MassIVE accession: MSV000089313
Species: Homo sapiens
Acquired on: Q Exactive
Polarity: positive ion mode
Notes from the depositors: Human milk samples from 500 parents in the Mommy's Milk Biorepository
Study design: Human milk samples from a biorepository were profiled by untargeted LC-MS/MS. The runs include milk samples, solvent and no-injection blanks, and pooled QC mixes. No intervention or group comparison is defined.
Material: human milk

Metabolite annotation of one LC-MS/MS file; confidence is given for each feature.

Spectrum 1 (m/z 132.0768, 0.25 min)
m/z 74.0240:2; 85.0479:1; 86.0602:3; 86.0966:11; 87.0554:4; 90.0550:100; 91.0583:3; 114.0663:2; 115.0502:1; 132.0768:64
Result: Composition C4H10N3O2+; not identified further. Likely class: Carboxylic acids and derivatives. Confidence 1.00.
Peak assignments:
m/z 90.0550 C3H8NO2+
m/z 132.0768 C4H10N3O2+ precursor

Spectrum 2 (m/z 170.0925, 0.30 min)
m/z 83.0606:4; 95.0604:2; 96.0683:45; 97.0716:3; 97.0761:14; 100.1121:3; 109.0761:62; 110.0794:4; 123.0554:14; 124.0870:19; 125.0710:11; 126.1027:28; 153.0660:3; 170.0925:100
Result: Tentative: 3-methylhistidine (C7H11N3O2, [M+H]+), Cn1cncc1CC(N)C(=O)O, or a close isomer. Could also be 1-Methyl-L-histidine (Cn1cnc(CC(N)C(=O)O)c1).
Peak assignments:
m/z 83.0606 C4H7N2+
m/z 95.0604 C5H7N2+
m/z 97.0761 C5H9N2+
m/z 109.0761 C6H9N2+
m/z 124.0870 C6H10N3+
m/z 125.0710 C6H9N2O+
m/z 126.1027 C6H12N3+
m/z 153.0660 C7H9N2O2+
m/z 170.0925 C7H12N3O2+ precursor

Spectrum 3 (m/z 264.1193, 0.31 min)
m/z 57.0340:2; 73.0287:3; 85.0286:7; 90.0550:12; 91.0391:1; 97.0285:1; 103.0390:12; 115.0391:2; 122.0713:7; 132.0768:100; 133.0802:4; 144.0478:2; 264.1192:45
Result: Composition C9H18N3O6+; not identified further. Another ion of the same compound would help confirm this. Confidence 0.97.
Peak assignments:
m/z 85.0286 C4H5O2+
m/z 90.0550 C3H8NO2+
m/z 103.0390 C4H7O3+
m/z 122.0713 C6H8N3+
m/z 132.0768 C4H10N3O2+
m/z 264.1192 C9H18N3O6+ precursor

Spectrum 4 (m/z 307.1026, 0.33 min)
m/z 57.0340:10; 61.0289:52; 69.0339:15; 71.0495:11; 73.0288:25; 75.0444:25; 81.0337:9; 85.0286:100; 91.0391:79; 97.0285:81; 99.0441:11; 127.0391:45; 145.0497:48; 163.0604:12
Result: Composition C12H19O9+; not identified further. Confidence 1.00.
Peak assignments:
m/z 57.0340 C3H5O+
m/z 61.0289 C2H5O2+
m/z 69.0339 C4H5O+
m/z 71.0495 C4H7O+
m/z 73.0288 C3H5O2+
m/z 75.0444 C3H7O2+
m/z 81.0337 C5H5O+
m/z 85.0286 C4H5O2+
m/z 91.0391 C3H7O3+
m/z 97.0285 C5H5O2+
m/z 99.0441 C5H7O2+
m/z 127.0391 C6H7O3+
m/z 145.0497 C6H9O4+
m/z 163.0604 C6H11O5+

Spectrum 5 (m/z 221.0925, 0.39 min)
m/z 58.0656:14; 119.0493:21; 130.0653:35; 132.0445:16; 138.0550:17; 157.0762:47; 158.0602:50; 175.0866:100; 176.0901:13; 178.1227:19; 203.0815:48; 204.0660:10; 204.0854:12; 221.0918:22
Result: C11H13N2O3+; most likely C11H12N2O3 as [M+H]+. No structure assigned. Confidence 0.95.
Chance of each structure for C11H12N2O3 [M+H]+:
Oxindolylalanine, NC(CC1C(=O)Nc2ccccc21)C(=O)O (0.28)
O=CC1CC2(O)c3ccccc3NC2(O)N1 (0.06)
none of these (0.66)
Peak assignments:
m/z 58.0656 C3H8N+
m/z 119.0493 C8H7O+
m/z 130.0653 C9H8N+
m/z 132.0445 C8H6NO+
m/z 138.0550 C7H8NO2+
m/z 157.0762 C10H9N2+
m/z 158.0602 C10H8NO+
m/z 175.0866 C10H11N2O+
m/z 203.0815 C11H11N2O2+
m/z 204.0660 C11H10NO3+
m/z 221.0918 C11H13N2O3+ precursor

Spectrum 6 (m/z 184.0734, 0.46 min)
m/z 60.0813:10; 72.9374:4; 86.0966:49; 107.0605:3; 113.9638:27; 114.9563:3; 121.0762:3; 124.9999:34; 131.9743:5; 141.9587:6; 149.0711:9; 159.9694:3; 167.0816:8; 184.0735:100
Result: Composition C5H15NO4P+; not identified further. Confidence 1.00.
Peak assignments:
m/z 60.0813 C3H10N+
m/z 86.0966 C5H12N+
m/z 124.9999 C2H6O4P+
m/z 184.0735 C5H15NO4P+ precursor

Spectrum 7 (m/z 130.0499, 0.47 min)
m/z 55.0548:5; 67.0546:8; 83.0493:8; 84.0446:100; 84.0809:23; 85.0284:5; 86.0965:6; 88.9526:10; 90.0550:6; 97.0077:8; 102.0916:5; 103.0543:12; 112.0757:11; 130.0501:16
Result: Composition C5H8NO3+; not identified further. Confidence 1.00.
Chance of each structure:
Pyroglutamic acid, O=C1CCC(C(=O)O)N1 as [M+H]+ (0.08)
4-hydroxy-2,3-dihydro-1H-pyrrole-2-carboxylic acid, O=C(O)C1CC(O)=CN1 as [M+H]+ (0.06)
glutamic acid, NC(CCC(=O)O)C(=O)O as [M+H-H2O]+ (0.05)
3,4-dihydro-2H-1,4-oxazine-3-carboxylic acid, O=C(O)C1COC=CN1 as [M+H]+ (0.04)
none of these (0.77)
Peak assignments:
m/z 55.0548 C4H7+
m/z 84.0446 C4H6NO+
m/z 85.0284 C4H5O2+
m/z 130.0501 C5H8NO3+ precursor

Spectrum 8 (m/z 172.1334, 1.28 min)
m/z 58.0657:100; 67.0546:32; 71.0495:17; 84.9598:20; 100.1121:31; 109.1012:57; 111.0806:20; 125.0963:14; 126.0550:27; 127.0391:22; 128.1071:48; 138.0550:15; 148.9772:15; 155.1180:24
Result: Composition C9H18NO2+; not identified further. May be an in-source fragment. Confidence 0.99.
Peak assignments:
m/z 67.0546 C5H7+
m/z 71.0495 C4H7O+
m/z 109.1012 C8H13+
m/z 111.0806 C7H11O+
m/z 125.0963 C8H13O+

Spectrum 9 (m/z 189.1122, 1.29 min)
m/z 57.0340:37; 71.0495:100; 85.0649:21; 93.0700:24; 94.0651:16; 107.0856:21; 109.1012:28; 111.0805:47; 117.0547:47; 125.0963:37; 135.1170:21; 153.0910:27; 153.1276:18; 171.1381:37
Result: Composition C9H17O4+; not identified further. Confidence 0.99.
Peak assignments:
m/z 57.0340 C3H5O+
m/z 71.0495 C4H7O+
m/z 85.0649 C5H9O+
m/z 93.0700 C7H9+
m/z 107.0856 C8H11+
m/z 109.1012 C8H13+
m/z 111.0805 C7H11O+
m/z 117.0547 C5H9O3+
m/z 125.0963 C8H13O+
m/z 153.0910 C9H13O2+

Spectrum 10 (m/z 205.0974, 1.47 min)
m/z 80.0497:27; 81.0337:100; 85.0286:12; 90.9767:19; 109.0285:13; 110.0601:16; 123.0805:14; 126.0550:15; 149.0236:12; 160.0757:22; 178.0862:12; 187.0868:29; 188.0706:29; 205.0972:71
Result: C11H13N2O2+; most likely C11H12N2O2 as [M+H]+. No structure assigned. Confidence 0.73.
Peak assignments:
m/z 80.0497 C5H6N+
m/z 81.0337 C5H5O+
m/z 85.0286 C4H5O2+
m/z 109.0285 C6H5O2+
m/z 110.0601 C6H8NO+
m/z 123.0805 C8H11O+
m/z 126.0550 C6H8NO2+
m/z 160.0757 C10H10NO+
m/z 178.0862 C10H12NO2+
m/z 187.0868 C11H11N2O+
m/z 188.0706 C11H10NO2+
m/z 205.0972 C11H13N2O2+ precursor

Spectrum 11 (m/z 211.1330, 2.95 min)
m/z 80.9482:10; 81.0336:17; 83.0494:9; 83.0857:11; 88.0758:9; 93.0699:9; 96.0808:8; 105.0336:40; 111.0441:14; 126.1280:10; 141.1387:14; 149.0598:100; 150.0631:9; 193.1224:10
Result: Composition C12H19O3+; not identified further. Confidence 0.99.
Peak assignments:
m/z 81.0336 C5H5O+
m/z 83.0494 C5H7O+
m/z 83.0857 C6H11+
m/z 93.0699 C7H9+
m/z 105.0336 C7H5O+
m/z 111.0441 C6H7O2+
m/z 149.0598 C9H9O2+
m/z 193.1224 C12H17O2+

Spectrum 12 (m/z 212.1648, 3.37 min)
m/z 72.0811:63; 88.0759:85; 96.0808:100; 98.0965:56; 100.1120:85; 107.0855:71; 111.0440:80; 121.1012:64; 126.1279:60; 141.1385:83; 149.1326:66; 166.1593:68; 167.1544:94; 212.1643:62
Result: Composition C12H22NO2+; not identified further. Confidence 1.00.
Peak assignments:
m/z 72.0811 C4H10N+
m/z 88.0759 C4H10NO+
m/z 96.0808 C6H10N+
m/z 98.0965 C6H12N+
m/z 100.1120 C6H14N+
m/z 107.0855 C8H11+
m/z 111.0440 C6H7O2+
m/z 121.1012 C9H13+
m/z 126.1279 C8H16N+
m/z 149.1326 C11H17+
m/z 166.1593 C11H20N+
m/z 212.1643 C12H22NO2+ precursor

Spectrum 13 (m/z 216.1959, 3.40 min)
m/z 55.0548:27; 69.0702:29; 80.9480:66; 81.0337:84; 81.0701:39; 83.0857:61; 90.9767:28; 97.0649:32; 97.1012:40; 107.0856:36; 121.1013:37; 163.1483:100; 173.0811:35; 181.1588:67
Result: Ion formula probably C12H26NO2+. Confidence 0.85.
Peak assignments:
m/z 55.0548 C4H7+
m/z 69.0702 C5H9+
m/z 81.0337 C5H5O+
m/z 81.0701 C6H9+
m/z 83.0857 C6H11+
m/z 97.0649 C6H9O+
m/z 97.1012 C7H13+
m/z 107.0856 C8H11+
m/z 121.1013 C9H13+
m/z 163.1483 C12H19+
m/z 181.1588 C12H21O+

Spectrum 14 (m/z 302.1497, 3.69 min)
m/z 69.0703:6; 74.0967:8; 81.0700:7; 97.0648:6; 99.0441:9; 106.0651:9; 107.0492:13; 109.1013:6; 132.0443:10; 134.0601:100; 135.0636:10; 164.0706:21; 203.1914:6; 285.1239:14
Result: C16H20N3O3+; most likely C16H16N2O3 as [M+NH4]+. No structure assigned. Confidence 0.86.
Chance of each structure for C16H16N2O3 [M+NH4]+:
COC(=O)Nc1ccc(Cc2ccc(NC=O)cc2)cc1 (in silico) (0.19)
none of these (0.81)
Peak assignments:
m/z 69.0703 C5H9+
m/z 74.0967 C4H12N+
m/z 81.0700 C6H9+
m/z 97.0648 C6H9O+
m/z 99.0441 C5H7O2+
m/z 106.0651 C7H8N+
m/z 107.0492 C7H7O+
m/z 109.1013 C8H13+
m/z 132.0443 C8H6NO+
m/z 134.0601 C8H8NO+
m/z 164.0706 C9H10NO2+
m/z 285.1239 C16H17N2O3+

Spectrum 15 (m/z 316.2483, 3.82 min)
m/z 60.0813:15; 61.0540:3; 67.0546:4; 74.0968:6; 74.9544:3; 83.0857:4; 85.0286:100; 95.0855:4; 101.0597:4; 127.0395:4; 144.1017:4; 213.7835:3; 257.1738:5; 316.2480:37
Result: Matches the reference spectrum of CAR 10:0: C17H33NO4, ion [M+H]+.
Peak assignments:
m/z 60.0813 C3H10N+
m/z 85.0286 C4H5O2+
m/z 95.0855 C7H11+
m/z 144.1017 C7H14NO2+
m/z 316.2480 C17H34NO4+ precursor

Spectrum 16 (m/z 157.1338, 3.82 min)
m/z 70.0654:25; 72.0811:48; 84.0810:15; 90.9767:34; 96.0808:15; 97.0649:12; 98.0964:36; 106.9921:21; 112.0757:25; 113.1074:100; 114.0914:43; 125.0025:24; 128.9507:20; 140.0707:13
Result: Composition C8H17N2O+; not identified further. Confidence 0.99.
Peak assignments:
m/z 70.0654 C4H8N+
m/z 72.0811 C4H10N+
m/z 84.0810 C5H10N+
m/z 96.0808 C6H10N+
m/z 97.0649 C6H9O+
m/z 98.0964 C6H12N+
m/z 112.0757 C6H10NO+
m/z 113.1074 C6H13N2+
m/z 114.0914 C6H12NO+

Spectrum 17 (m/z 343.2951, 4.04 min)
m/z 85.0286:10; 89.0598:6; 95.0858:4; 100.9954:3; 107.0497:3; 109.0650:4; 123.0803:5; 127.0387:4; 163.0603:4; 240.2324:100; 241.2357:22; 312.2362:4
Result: Composition C19H39N2O3+; not identified further. Confidence 1.00.
Peak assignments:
m/z 85.0286 C4H5O2+
m/z 123.0803 C8H11O+
m/z 127.0387 C6H7O3+
m/z 240.2324 C15H30NO+

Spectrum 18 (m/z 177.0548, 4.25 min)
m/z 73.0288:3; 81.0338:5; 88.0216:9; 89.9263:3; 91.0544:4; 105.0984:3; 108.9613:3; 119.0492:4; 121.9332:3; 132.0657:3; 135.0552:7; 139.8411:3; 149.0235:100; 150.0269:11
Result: Composition C10H9O3+; not identified further. May be an in-source fragment. Confidence 0.97.
Peak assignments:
m/z 81.0338 C5H5O+
m/z 149.0235 C8H5O3+

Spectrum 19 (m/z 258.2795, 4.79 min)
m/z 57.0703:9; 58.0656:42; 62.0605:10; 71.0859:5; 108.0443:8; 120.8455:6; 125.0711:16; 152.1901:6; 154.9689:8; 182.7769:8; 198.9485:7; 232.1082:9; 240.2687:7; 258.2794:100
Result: Composition C16H36NO+; not identified further. Confidence 0.93.
Chance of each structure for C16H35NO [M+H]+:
1-(tridecylamino)propan-2-ol, CCCCCCCCCCCCCNCC(C)O (0.13)
none of these (0.87)
Peak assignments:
m/z 57.0703 C4H9+
m/z 58.0656 C3H8N+
m/z 62.0605 C2H8NO+
m/z 71.0859 C5H11+
m/z 240.2687 C16H34N+
m/z 258.2794 C16H36NO+ precursor

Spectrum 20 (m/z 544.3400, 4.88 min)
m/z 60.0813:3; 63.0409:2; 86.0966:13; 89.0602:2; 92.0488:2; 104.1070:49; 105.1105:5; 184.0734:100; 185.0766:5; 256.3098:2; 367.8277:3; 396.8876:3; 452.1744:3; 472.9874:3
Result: lysophosphatidylcholine; LPC 20:4; C28H50NO7P; [M+H]+.
Peak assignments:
m/z 86.0966 C5H12N+
m/z 104.1070 C5H14NO+
m/z 184.0734 C5H15NO4P+

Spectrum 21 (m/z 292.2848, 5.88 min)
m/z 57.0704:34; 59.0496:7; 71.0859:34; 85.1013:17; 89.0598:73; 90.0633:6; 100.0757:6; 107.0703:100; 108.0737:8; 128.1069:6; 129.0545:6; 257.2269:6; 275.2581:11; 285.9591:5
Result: Composition C16H38NO3+; not identified further. Confidence 0.98.
Peak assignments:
m/z 57.0704 C4H9+
m/z 59.0496 C3H7O+
m/z 71.0859 C5H11+
m/z 85.1013 C6H13+
m/z 107.0703 C4H11O3+
m/z 275.2581 C16H35O3+

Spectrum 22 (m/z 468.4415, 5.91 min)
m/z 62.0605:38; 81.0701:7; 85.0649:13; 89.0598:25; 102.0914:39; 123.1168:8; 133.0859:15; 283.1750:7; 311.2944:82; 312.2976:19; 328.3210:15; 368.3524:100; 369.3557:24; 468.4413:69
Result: C29H58NO3+; most likely C29H57NO3 as [M+H]+. No structure assigned. Confidence 0.95.
Chance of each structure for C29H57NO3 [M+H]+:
CCCCCCCCCCCCCCCCCC(=O)OCCN1C(C)(C)CC(O)CC1(C)C (0.49)
none of these (0.51)
Peak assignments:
m/z 62.0605 C2H8NO+
m/z 81.0701 C6H9+
m/z 85.0649 C5H9O+
m/z 102.0914 C5H12NO+
m/z 123.1168 C9H15+
m/z 311.2944 C20H39O2+
m/z 328.3210 C20H42NO2+
m/z 368.3524 C23H46NO2+
m/z 468.4413 C29H58NO3+ precursor

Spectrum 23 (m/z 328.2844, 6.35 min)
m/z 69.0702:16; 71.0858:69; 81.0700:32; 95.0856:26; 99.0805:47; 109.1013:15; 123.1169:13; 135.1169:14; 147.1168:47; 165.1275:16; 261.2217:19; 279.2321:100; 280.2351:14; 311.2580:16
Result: Composition C19H38NO3+; not identified further. Confidence 0.99.
Peak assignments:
m/z 69.0702 C5H9+
m/z 71.0858 C5H11+
m/z 81.0700 C6H9+
m/z 95.0856 C7H11+
m/z 99.0805 C6H11O+
m/z 109.1013 C8H13+
m/z 123.1169 C9H15+
m/z 135.1169 C10H15+
m/z 147.1168 C11H15+
m/z 165.1275 C11H17O+
m/z 261.2217 C18H29O+
m/z 279.2321 C18H31O2+
m/z 311.2580 C19H35O3+

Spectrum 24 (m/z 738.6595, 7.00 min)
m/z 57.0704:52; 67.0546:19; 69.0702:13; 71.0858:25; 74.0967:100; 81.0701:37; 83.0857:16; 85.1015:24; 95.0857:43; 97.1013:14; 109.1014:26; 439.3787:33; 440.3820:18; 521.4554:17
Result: Composition C45H88NO6+; not identified further. Confidence 0.97.
Peak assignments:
m/z 57.0704 C4H9+
m/z 67.0546 C5H7+
m/z 69.0702 C5H9+
m/z 71.0858 C5H11+
m/z 81.0701 C6H9+
m/z 83.0857 C6H11+
m/z 85.1015 C6H13+
m/z 95.0857 C7H11+
m/z 97.1013 C7H13+
m/z 109.1014 C8H13+
m/z 439.3787 C27H51O4+
m/z 521.4554 C33H61O4+

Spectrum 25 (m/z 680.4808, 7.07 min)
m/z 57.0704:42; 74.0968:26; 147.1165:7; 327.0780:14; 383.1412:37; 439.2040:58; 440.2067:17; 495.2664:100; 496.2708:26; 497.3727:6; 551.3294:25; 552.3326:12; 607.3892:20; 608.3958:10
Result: Composition C42H67NO4P+; not identified further. Likely class: Organic phosphoric acids and derivatives. Confidence 0.94.
Peak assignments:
m/z 57.0704 C4H9+
m/z 147.1165 C11H15+
m/z 327.0780 C18H16O4P+
m/z 383.1412 C22H24O4P+
m/z 439.2040 C26H32O4P+
m/z 495.2664 C30H40O4P+
m/z 551.3294 C34H48O4P+

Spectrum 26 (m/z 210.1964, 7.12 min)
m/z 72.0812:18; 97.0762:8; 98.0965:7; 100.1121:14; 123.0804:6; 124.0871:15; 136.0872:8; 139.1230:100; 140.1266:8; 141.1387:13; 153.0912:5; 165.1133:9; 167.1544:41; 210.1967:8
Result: Composition C12H24N3+; not identified further. Confidence 0.98.
Peak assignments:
m/z 72.0812 C4H10N+
m/z 97.0762 C5H9N2+
m/z 98.0965 C6H12N+
m/z 100.1121 C6H14N+
m/z 124.0871 C6H10N3+
m/z 139.1230 C8H15N2+
m/z 141.1387 C8H17N2+
m/z 167.1544 C10H19N2+
m/z 210.1967 C12H24N3+ precursor

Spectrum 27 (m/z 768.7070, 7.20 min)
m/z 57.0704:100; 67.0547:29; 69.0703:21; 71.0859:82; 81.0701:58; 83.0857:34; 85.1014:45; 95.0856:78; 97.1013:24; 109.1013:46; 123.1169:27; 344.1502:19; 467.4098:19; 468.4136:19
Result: Ion formula probably C47H94NO6+.
Peak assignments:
m/z 57.0704 C4H9+
m/z 67.0547 C5H7+
m/z 69.0703 C5H9+
m/z 71.0859 C5H11+
m/z 81.0701 C6H9+
m/z 83.0857 C6H11+
m/z 85.1014 C6H13+
m/z 95.0856 C7H11+
m/z 97.1013 C7H13+
m/z 109.1013 C8H13+
m/z 123.1169 C9H15+
m/z 467.4098 C29H55O4+

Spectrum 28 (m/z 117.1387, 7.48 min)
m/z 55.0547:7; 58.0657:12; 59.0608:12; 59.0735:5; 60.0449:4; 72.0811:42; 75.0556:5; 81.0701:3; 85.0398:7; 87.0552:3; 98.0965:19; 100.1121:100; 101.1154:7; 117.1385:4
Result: C6H17N2+; most likely C6H16N2 as [M+H]+. No structure assigned. Confidence 0.94.
Peak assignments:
m/z 55.0547 C4H7+
m/z 58.0657 C3H8N+
m/z 59.0608 C2H7N2+
m/z 72.0811 C4H10N+
m/z 100.1121 C6H14N+
m/z 117.1385 C6H17N2+ precursor

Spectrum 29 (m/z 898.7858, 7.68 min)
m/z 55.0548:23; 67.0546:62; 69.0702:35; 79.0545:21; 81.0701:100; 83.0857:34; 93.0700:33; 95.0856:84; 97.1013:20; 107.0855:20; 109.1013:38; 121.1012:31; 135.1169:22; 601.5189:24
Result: triacylglycerol; TG 54:5; C57H100O6; [M+NH4]+.
Peak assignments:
m/z 55.0548 C4H7+
m/z 67.0546 C5H7+
m/z 69.0702 C5H9+
m/z 79.0545 C6H7+
m/z 81.0701 C6H9+
m/z 83.0857 C6H11+
m/z 93.0700 C7H9+
m/z 95.0856 C7H11+
m/z 97.1013 C7H13+
m/z 107.0855 C8H11+
m/z 109.1013 C8H13+
m/z 121.1012 C9H13+
m/z 135.1169 C10H15+
m/z 601.5189 C39H69O4+

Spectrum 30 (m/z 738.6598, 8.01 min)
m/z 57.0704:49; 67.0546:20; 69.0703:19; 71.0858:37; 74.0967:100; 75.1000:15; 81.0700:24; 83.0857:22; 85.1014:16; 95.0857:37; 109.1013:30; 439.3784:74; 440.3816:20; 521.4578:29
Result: Composition C45H88NO6+; not identified further. Likely class: Glycerolipids. Confidence 0.97.
Peak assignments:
m/z 57.0704 C4H9+
m/z 67.0546 C5H7+
m/z 69.0703 C5H9+
m/z 71.0858 C5H11+
m/z 81.0700 C6H9+
m/z 83.0857 C6H11+
m/z 85.1014 C6H13+
m/z 95.0857 C7H11+
m/z 109.1013 C8H13+
m/z 439.3784 C27H51O4+
m/z 521.4578 C33H61O4+

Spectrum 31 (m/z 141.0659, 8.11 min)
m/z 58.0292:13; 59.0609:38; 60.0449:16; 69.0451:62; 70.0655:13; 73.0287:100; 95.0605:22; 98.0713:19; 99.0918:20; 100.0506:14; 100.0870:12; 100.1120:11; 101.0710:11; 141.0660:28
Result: C6H9N2O2+; most likely C6H8N2O2 as [M+H]+. No structure assigned. Confidence 0.94.
Peak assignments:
m/z 58.0292 C2H4NO+
m/z 59.0609 C2H7N2+
m/z 60.0449 C2H6NO+
m/z 69.0451 C3H5N2+
m/z 70.0655 C4H8N+
m/z 73.0287 C3H5O2+
m/z 95.0605 C5H7N2+
m/z 141.0660 C6H9N2O2+ precursor

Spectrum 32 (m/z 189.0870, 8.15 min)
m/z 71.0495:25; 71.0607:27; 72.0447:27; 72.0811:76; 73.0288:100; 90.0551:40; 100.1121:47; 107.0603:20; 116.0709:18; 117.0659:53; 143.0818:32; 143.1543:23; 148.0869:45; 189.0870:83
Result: Composition C7H13N2O4+; not identified further. Confidence 0.98.
Peak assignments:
m/z 71.0495 C4H7O+
m/z 71.0607 C3H7N2+
m/z 72.0447 C3H6NO+
m/z 72.0811 C4H10N+
m/z 73.0288 C3H5O2+
m/z 90.0551 C3H8NO2+
m/z 107.0603 C6H7N2+
m/z 116.0709 C5H10NO2+
m/z 117.0659 C4H9N2O2+
m/z 143.0818 C6H11N2O2+
m/z 189.0870 C7H13N2O4+ precursor

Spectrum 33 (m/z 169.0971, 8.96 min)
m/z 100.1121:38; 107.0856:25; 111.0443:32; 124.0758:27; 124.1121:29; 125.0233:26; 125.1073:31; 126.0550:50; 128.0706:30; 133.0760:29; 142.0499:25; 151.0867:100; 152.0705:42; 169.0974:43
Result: Composition C8H13N2O2+; not identified further. Confidence 1.00.
Peak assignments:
m/z 111.0443 C6H7O2+
m/z 124.0758 C7H10NO+
m/z 125.1073 C7H13N2+
m/z 126.0550 C6H8NO2+
m/z 128.0706 C6H10NO2+
m/z 133.0760 C8H9N2+
m/z 151.0867 C8H11N2O+
m/z 152.0705 C8H10NO2+
m/z 169.0974 C8H13N2O2+ precursor
